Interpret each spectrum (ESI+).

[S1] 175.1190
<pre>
60.0561	57%
70.0655	100% <C4H8N+>
72.0811	7% <C4H10N+>
84.0446	10% <C4H6NO+ (loss of C2H9N3O)>
84.0809	6% <C5H10N+ (loss of CH5N3O2)>
87.0442	28% <C4H7O2+ (loss of C2H8N4)>
90.0551	7% <C3H8NO2+ (loss of C3H7N3)>
98.0601	32% <C5H8NO+ (loss of CH7N3O)>
112.0758	15%
112.0870	7% <C5H10N3+ (loss of CH5NO2)>
115.0866	5% <C5H11N2O+ (loss of CH4N2O)>
116.0707	86% <C5H10NO2+ (loss of CH5N3)>
130.0502	7%
130.0865	8%
130.0976	23% <C5H12N3O+ (loss of CH3NO)>
140.0709	10%
157.0609	9%
157.1084	5% <C6H13N4O+ (loss of H2O)>
158.0813	5%
158.0928	20% <C6H12N3O2+ (loss of NH3)>
170.9901	7%
175.1192	65% <C6H15N4O2+ precursor>
</pre>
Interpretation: The ion is C6H15N4O2+. Class: Carboxylic acids and derivatives. May be an in-source fragment. RT = 19 s

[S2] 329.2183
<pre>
70.0654	7% <C4H8N+>
72.0812	2% <C4H10N+>
84.0809	27% <C5H10N+>
86.0964	2% <C5H12N+>
110.0716	2% <C5H8N3+>
112.1120	3% <C7H14N+>
114.0660	3% <C4H8N3O+>
130.0863	8% <C6H12NO2+>
155.1180	3% <C8H15N2O+>
157.0972	11% <C7H13N2O2+>
165.1026	3% <C9H13N2O+>
183.1124	5% <C9H15N2O2+>
200.1390	2% <C9H18N3O2+>
209.0745	2%
221.0742	7%
221.1647	6% <C13H21N2O+>
226.0704	2%
239.1754	12% <C13H23N2O2+ (loss of C2H6N2O2)>
266.1859	10% <C14H24N3O2+ (loss of CH5NO2)>
284.1968	42% <C14H26N3O3+ (loss of CH3NO)>
313.1118	5%
329.2184	100% <C15H29N4O4+ precursor>
</pre>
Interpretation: The ion is C15H29N4O4+. Class: Carboxylic acids and derivatives. RT = 20 s.
Possible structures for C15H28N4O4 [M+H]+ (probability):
NC(CCCCN=CCC=NCCCCC(N)C(=O)O)C(=O)O (in silico), p=0.14
NC(CCCCN1C=CN(CCCCC(N)C(=O)O)C1)C(=O)O, p=0.09
CC(C=NCCCCC(N)C(=O)O)=NCCCCC(N)C(=O)O (in silico), p=0.05
none of these, p=0.72

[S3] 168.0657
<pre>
56.9653	3%
70.0653	4% <C4H8N+ (loss of C4H2O3)>
73.0287	4% <C3H5O2+ (loss of C5H5NO)>
84.0808	4% <C5H10N+ (loss of C3O3)>
94.0652	3% <C6H8N+ (loss of C2H2O3)>
95.0604	9%
96.0444	29% <C5H6NO+ (loss of C3H4O2)>
98.0599	4% <C5H8NO+ (loss of C3H2O2)>
109.0760	11%
122.0600	8% <C7H8NO+ (loss of CH2O2)>
123.0916	3%
124.0396	6% <C6H6NO2+ (loss of C2H4O)>
125.0710	3%
126.0551	8% <C6H8NO2+ (loss of C2H2O)>
138.0551	17% <C7H8NO2+ (loss of CH2O)>
144.9978	3%
150.0550	11% <C8H8NO2+ (loss of H2O)>
151.0867	3%
152.0709	5%
157.9757	4%
158.0127	3%
168.0655	100% <C8H10NO3+ precursor>
</pre>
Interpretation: The ion is C8H10NO3+. RT = 20 s

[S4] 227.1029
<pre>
70.0655	31% <C4H8N+>
82.0651	9% <C5H8N+>
83.0603	10% <C4H7N2+>
84.0445	31% <C4H6NO+>
84.0810	28% <C5H10N+>
87.0444	14% <C4H7O2+>
110.0719	15%
116.0706	57% <C5H10NO2+>
122.0596	10% <C7H8NO+>
137.1072	9% <C8H13N2+ (loss of C2H2O4)>
168.1126	8%
172.9523	8%
181.0960	17%
182.0452	9% <C8H8NO4+ (loss of C2H7N)>
182.0809	30% <C9H12NO3+ (loss of CH3NO)>
182.1165	10%
184.0964	15% <C9H14NO3+ (loss of HNCO)>
191.0820	13% <C10H11N2O2+ (loss of 2 H2O)>
209.0920	27% <C10H13N2O3+ (loss of H2O)>
209.1281	10%
210.0754	17% <C10H12NO4+ (loss of NH3)>
227.1025	100% <C10H15N2O4+ precursor>
</pre>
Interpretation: The ion is C10H15N2O4+. Class: Carboxylic acids and derivatives. RT = 22 s

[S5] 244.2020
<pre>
70.0655	5% <C4H8N+>
84.0809	5% <C5H10N+>
100.0757	100% <C5H10NO+>
114.0915	11% <C6H12NO+>
128.1071	12% <C7H14NO+>
227.1756	5% <C12H23N2O2+ (loss of NH3)>
244.2021	63% <C12H26N3O2+ precursor>
</pre>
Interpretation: Ion C12H26N3O2+, likely [M+H]+ of C12H25N3O2; structure open. Class: Carboxylic acids and derivatives. RT = 22 s.
Possible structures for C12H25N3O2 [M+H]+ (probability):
CCC(=O)NCCCCNCCCNC(C)=O (in silico), p=0.17
CCC(=O)NCCCNCCCCNC(C)=O (in silico), p=0.04
none of these, p=0.79

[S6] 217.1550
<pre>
70.0654	10% <C4H8N+>
71.0494	7% <C4H7O+>
72.0811	9% <C4H10N+>
74.0605	7% <C3H8NO+>
84.0809	100% <C5H10N+>
86.0601	4%
86.0966	5% <C5H12N+>
98.0966	4%
116.0707	20% <C5H10NO2+>
128.1072	6%
129.1022	74% <C6H13N2O+ (loss of C4H8O2)>
130.0863	58% <C6H12NO2+ (loss of C4H9NO)>
147.1127	25% <C6H15N2O2+ (loss of C4H6O)>
154.0865	5%
154.1229	12% <C9H16NO+ (loss of CH5NO2)>
158.0813	6%
181.1342	5% <C10H17N2O+ (loss of 2 H2O)>
199.1445	5% <C10H19N2O2+ (loss of H2O)>
200.1280	11% <C10H18NO3+ (loss of NH3)>
217.1545	32% <C10H21N2O3+ precursor>
</pre>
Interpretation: [M+H]+ of Lys-C4:0 (C10H20N2O3); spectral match. CCCC(=O)NC(CCCCN)C(=O)O The isomer C4:0 N-Acyl Lysine (CCCC(=O)NCCCCC(N)C(=O)O) fits about as well. RT = 23 s

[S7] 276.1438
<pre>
70.0656	13% <C4H8N+>
81.0337	11% <C5H5O+>
84.0444	58% <C4H6NO+>
84.0810	56% <C5H10N+>
85.0291	10% <C4H5O2+>
86.0966	67% <C5H12N+>
88.0395	12% <C3H6NO2+>
98.0601	10% <C5H8NO+>
126.0551	48% <C6H8NO2+>
127.0388	13% <C6H7O3+>
130.0500	16% <C5H8NO3+>
130.0863	27% <C6H12NO2+>
132.1019	25% <C6H14NO2+>
138.0551	100% <C7H8NO2+>
143.0582	11%
144.1020	15% <C7H14NO2+>
168.0657	13%
212.1286	30% <C11H18NO3+ (loss of CH2O2 + H2O)>
230.1389	100% <C11H20NO4+ (loss of CH2O2)>
258.1085	11%
258.1335	73% <C12H20NO5+ (loss of H2O)>
276.1441	83% <C12H22NO6+ precursor>
</pre>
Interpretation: The ion is C12H22NO6+. RT = 26 s.
Possible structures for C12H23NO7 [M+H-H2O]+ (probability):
CC(C)CC(NC(C=O)C(O)C(O)C(O)CO)C(=O)O, p=0.24
CC(C)CC(NCC(=O)C(O)C(O)C(O)CO)C(=O)O, p=0.06
none of these, p=0.70

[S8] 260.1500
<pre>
70.0655	6% <C4H8N+>
72.0813	4% <C4H10N+>
81.0338	19% <C5H5O+>
83.0493	4% <C5H7O+>
84.0809	100% <C5H10N+>
86.0966	50% <C5H12N+>
101.1069	4%
113.8391	5%
126.9801	5%
129.1023	26%
130.0863	23% <C6H12NO2+>
135.0201	4%
145.0738	21%
147.1131	18%
195.1129	8%
196.1334	4% <C11H18NO2+ (loss of CH2O2 + H2O)>
214.1256	5%
214.1437	37% <C11H20NO3+ (loss of CH2O2)>
232.9327	4%
242.1396	7% <C12H20NO4+ (loss of H2O)>
243.1158	5%
243.1716	5%
</pre>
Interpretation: Ion C12H22NO5+, likely [M+H]+ of C12H21NO5; structure open. Class: Carboxylic acids and derivatives. RT = 28 s

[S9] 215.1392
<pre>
55.0549	4% <C4H7+>
70.0654	26% <C4H8N+>
72.0811	54% <C4H10N+>
74.0603	12% <C3H8NO+>
84.0810	13% <C5H10N+>
86.0964	28% <C5H12N+>
112.1121	5%
116.0706	100% <C5H10NO2+ (loss of C5H9NO)>
142.1227	6%
168.1131	4%
169.1343	4%
187.1446	13%
215.1405	28% <C10H19N2O3+ precursor>
</pre>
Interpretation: [M+H]+ of C10H18N2O3. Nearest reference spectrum Valylproline, CC(C)C(N)C(=O)N1CCCC1C(=O)O; the fit is partial, so an isomer is as likely. RT = 29 s

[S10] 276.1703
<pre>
84.0809	42% <C5H10N+>
86.0966	5% <C5H12N+>
91.0544	20% <C7H7+>
120.0811	27% <C8H10N+>
129.1026	14% <C6H13N2O+>
130.0656	7% <C9H8N+>
138.0549	7% <C7H8NO2+>
147.0917	4% <C9H11N2+>
175.0867	21% <C10H11N2O+>
186.1283	5% <C13H16N+ (loss of C2H6N2O2)>
203.0808	6% <C11H11N2O2+ (loss of C4H11N)>
231.1489	24% <C14H19N2O+ (loss of CH3NO)>
258.0651	6%
259.1439	100% <C15H19N2O2+ (loss of NH3)>
276.1701	61% <C15H22N3O2+ precursor>
</pre>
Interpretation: The ion is C15H22N3O2+. RT = 34 s.
Possible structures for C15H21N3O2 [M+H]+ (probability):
3-(4-aminobutyl)-6-benzylpiperazine-2,5-dione, NCCCCC1NC(=O)C(Cc2ccccc2)NC1=O, p=0.41
none of these, p=0.59

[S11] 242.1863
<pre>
83.0606	43% <C4H7N2+>
84.0445	9% <C4H6NO+>
84.0808	21% <C5H10N+>
85.0397	5% <C3H5N2O+>
86.0965	37% <C5H12N+>
112.0367	31%
112.0759	6% <C6H10NO+>
113.0344	5% <C4H5N2O2+>
129.1021	4% <C6H13N2O+>
132.1024	4% <C6H14NO2+>
141.1020	17% <C7H13N2O+>
153.0522	25%
169.0976	8% <C8H13N2O2+ (loss of C4H11N)>
196.1445	9% <C10H18N3O+ (loss of C2H6O)>
197.1282	5% <C10H17N2O2+ (loss of C2H7N)>
197.1653	26% <C11H21N2O+ (loss of CH3NO)>
198.0009	4%
210.0872	15%
224.0911	32%
224.1114	4%
225.1597	100% <C12H21N2O2+ (loss of NH3)>
242.1863	54% <C12H24N3O2+ precursor>
</pre>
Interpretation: Ion formula probably C12H24N3O2+. RT = 37 s.
Possible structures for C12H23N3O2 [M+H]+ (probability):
3-(4-aminobutyl)-6-(2-methylpropyl)piperazine-2,5-dione, CC(C)CC1NC(=O)C(CCCCN)NC1=O, p=0.28
3-(4-aminobutyl)-6-[(2S)-butan-2-yl]piperazine-2,5-dione, CCC(C)C1NC(=O)C(CCCCN)NC1=O (in silico), p=0.04
none of these, p=0.68

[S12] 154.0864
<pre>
72.9375	10%
93.0574	5%
108.0811	8% <C7H10N+ (loss of CH2O2)>
113.9637	21%
131.9742	6%
136.0757	100% <C8H10NO+ (loss of H2O)>
154.0863	77% <C8H12NO2+ precursor>
</pre>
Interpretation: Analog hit: 2-Aminobenzoic acid | Nc1ccccc1C(=O)O | [M+H]+ | delta +16.0313 | +CH4. Likely C8H11NO2, observed as [M+H]+. The formula is firmer than the structure. RT = 38 s

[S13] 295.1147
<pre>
116.0705	6% <C5H10NO2+>
134.0812	23% <C5H12NO3+>
136.0618	100% <C5H6N5+>
162.0410	58% <C6H4N5O+>
</pre>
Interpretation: Ion C11H15N6O4+, likely [M+H]+ of C11H14N6O4; structure open. RT = 121 s.
Possible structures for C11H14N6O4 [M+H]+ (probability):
COC(=O)C(NC(=O)Nc1ncnc2nc[nH]c12)C(C)O (in silico), p=0.21
none of these, p=0.79

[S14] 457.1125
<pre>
59.0496	7% <C3H7O+>
69.0340	12% <C4H5O+>
71.0494	6% <C4H7O+>
81.0338	33% <C5H5O+>
98.9841	8% <H4O4P+>
99.0442	34% <C5H7O2+>
117.0549	23% <C5H9O3+>
124.8613	6%
172.0870	11% <C10H10N3+>
186.8633	6%
216.0770	10% <C11H10N3O2+>
219.0712	7%
234.1984	6%
235.2375	6%
243.0878	75% <C12H11N4O2+>
295.1007	6%
341.1246	13%
359.1361	88% <C17H19N4O5+ (loss of H3PO4)>
360.1292	6%
414.1061	8% <C16H21N3O8P+ (loss of HNCO)>
439.1004	100% <C17H20N4O8P+ (loss of H2O)>
457.1124	9% <C17H22N4O9P+ precursor>
</pre>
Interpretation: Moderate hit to flavin mononucleotide, Cc1cc2nc3c(=O)[nH]c(=O)nc-3n(CC(O)C(O)C(O)COP(=O)(O)O)c2cc1C; C17H21N4O9P as [M+H]+. The formula is firmer than the structure. RT = 132 s

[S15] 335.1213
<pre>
135.0892	6% <C6H12N2Na+>
275.0996	25% <C12H16N2NaO4+ (loss of C2H4O2)>
289.2036	12%
335.1208	100% <C14H20N2NaO6+ precursor>
</pre>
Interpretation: The ion is C14H20N2NaO6+. Another ion of the same compound would help confirm this. RT = 141 s

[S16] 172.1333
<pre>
56.0500	43% <C3H6N+>
67.0546	19% <C5H7+>
69.0703	21% <C5H9+>
91.0543	10% <C7H7+ (loss of C2H11NO2)>
93.0700	7% <C7H9+ (loss of C2H9NO2)>
95.0857	11% <C7H11+ (loss of C2H7NO2)>
109.1013	49% <C8H13+ (loss of CH5NO2)>
111.1169	5% <C8H15+ (loss of CH3NO2)>
119.0856	11% <C9H11+ (loss of 2 H2O + NH3)>
136.1122	9% <C9H14N+ (loss of 2 H2O)>
137.0963	12% <C9H13O+ (loss of H2O + NH3)>
154.1228	100% <C9H16NO+ (loss of H2O)>
155.1263	4%
172.1333	28% <C9H18NO2+ precursor>
</pre>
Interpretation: Ion C9H18NO2+, likely [M+H]+ of C9H17NO2; structure open. RT = 148 s

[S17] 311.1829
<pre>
180.0655	1%
263.1618	10% <C14H24NaO3+ (loss of CH4O2)>
293.1113	3%
293.1720	18% <C15H26NaO4+ (loss of H2O)>
311.1820	100% <C15H28NaO5+ precursor>
</pre>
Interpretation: The ion is C15H28NaO5+. RT = 155 s

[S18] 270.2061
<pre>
56.0005	5%
75.0965	6%
149.0937	7%
154.1229	33% <C9H16NO+>
172.1334	85% <C9H18NO2+ (loss of C6H10O)>
212.1654	15% <C12H22NO2+ (loss of C3H6O)>
236.2366	7%
270.2067	100% <C15H28NO3+ precursor>
</pre>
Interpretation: Ion C15H28NO3+, likely [M+H]+ of C15H27NO3; structure open. RT = 159 s

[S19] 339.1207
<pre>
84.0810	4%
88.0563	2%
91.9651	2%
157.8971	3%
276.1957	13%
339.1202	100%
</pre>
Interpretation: No confident match or formula. RT = 195 s

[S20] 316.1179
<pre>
123.0443	13% <C7H7O2+>
138.0551	46% <C7H8NO2+>
152.0708	7% <C8H10NO2+>
180.0655	4% <C9H10NO3+>
194.0819	12% <C10H12NO3+>
205.9906	5%
274.1074	100% <C15H16NO4+ (loss of C2H2O)>
275.1102	6%
316.1179	15% <C17H18NO5+ precursor>
</pre>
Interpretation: Ion C17H18NO5+, likely [M+H]+ of C17H17NO5; structure open. RT = 199 s

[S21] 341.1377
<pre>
137.0598	100% <C8H9O2+>
139.1116	8% <C9H15O+>
220.9153	6%
263.1067	8% <C18H15O2+ (loss of C2H6O3)>
291.1023	71% <C19H15O3+ (loss of CH6O2)>
308.1047	7%
323.1272	30% <C20H19O4+ (loss of H2O)>
341.1349	45% <C20H21O5+ precursor>
</pre>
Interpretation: The ion is C20H21O5+. RT = 206 s.
Possible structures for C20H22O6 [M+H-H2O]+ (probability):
pinoresinol, COc1cc(C2OCC3C(c4ccc(O)c(OC)c4)OCC23)ccc1O, p=0.35
Dehydrodiconiferyl alcohol, COc1cc(C2Oc3c(OC)cc(C=CCO)cc3C2CO)ccc1O, p=0.03
none of these, p=0.62

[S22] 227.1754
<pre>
86.0965	100% <C5H12N+>
114.0915	14% <C6H12NO+>
154.1590	11% <C10H20N+ (loss of C2H3NO2)>
182.1542	33% <C11H20NO+ (loss of CH3NO)>
199.1804	16% <C11H23N2O+ (loss of CO)>
227.1759	49% <C12H23N2O2+ precursor>
</pre>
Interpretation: The ion is C12H23N2O2+. RT = 212 s

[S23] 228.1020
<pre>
143.0853	5% <C11H11+ (loss of C3H3NO2)>
165.0700	6% <C13H9+ (loss of CH5NO2)>
173.0350	4%
182.0965	94% <C13H12N+ (loss of CH2O2)>
228.1022	100% <C14H14NO2+ precursor>
</pre>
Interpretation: Ion C14H14NO2+, likely [M+H]+ of C14H13NO2; structure open. RT = 223 s

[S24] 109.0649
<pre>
55.0548	8% <C4H7+ (loss of C3H2O)>
67.0546	82% <C5H7+ (loss of C2H2O)>
72.9376	13%
79.0545	24% <C6H7+ (loss of CH2O)>
81.0335	4% <C5H5O+ (loss of C2H4)>
81.0702	68% <C6H9+ (loss of CO)>
87.0042	29%
90.9479	6%
91.0541	14% <C7H7+ (loss of H2O)>
94.0413	15% <C6H6O+•>
107.0491	7%
109.0650	100% <C7H9O+ precursor>
</pre>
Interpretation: The ion is C7H9O+. RT = 228 s

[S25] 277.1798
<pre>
67.0547	17% <C5H7+>
79.0546	15% <C6H7+>
81.0701	27% <C6H9+>
83.0854	7% <C6H11+>
93.0698	47% <C7H9+>
95.0857	28% <C7H11+>
97.0648	12% <C6H9O+>
105.0701	10% <C8H9+>
107.0857	15% <C8H11+>
109.0651	36% <C7H9O+>
109.1014	11% <C8H13+>
119.0860	10% <C9H11+>
121.1014	79% <C9H13+>
123.0806	45% <C8H11O+>
135.1171	31% <C10H15+>
139.1121	11% <C9H15O+>
149.0958	11% <C10H13O+>
149.1329	15% <C11H17+>
210.9673	7%
213.1631	29% <C16H21+ (loss of CH2O2 + H2O)>
231.1743	66% <C16H23O+ (loss of CH2O2)>
277.1798	100% <C17H25O3+ precursor>
</pre>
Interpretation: The ion is C17H25O3+. RT = 229 s

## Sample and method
Species: Mus musculus
Mass spectrometer: Q Exactive
Study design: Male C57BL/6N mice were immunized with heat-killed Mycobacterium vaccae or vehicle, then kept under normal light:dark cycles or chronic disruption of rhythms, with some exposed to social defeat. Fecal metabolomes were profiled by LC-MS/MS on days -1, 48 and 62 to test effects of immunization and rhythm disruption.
Run details: latitude and longitude as deposited: 40.10 N, 107.25 W; time: day 62; setting: normal light:dark cycle; method: C18 reverse phase, positive mode, Q Exactive; material: feces; social defeat: SD; treatment: heat-killed Mycobacterium vaccae immunization (vs vehicle); strain: C57BL/6N
Data set: ONR Primary - Stool
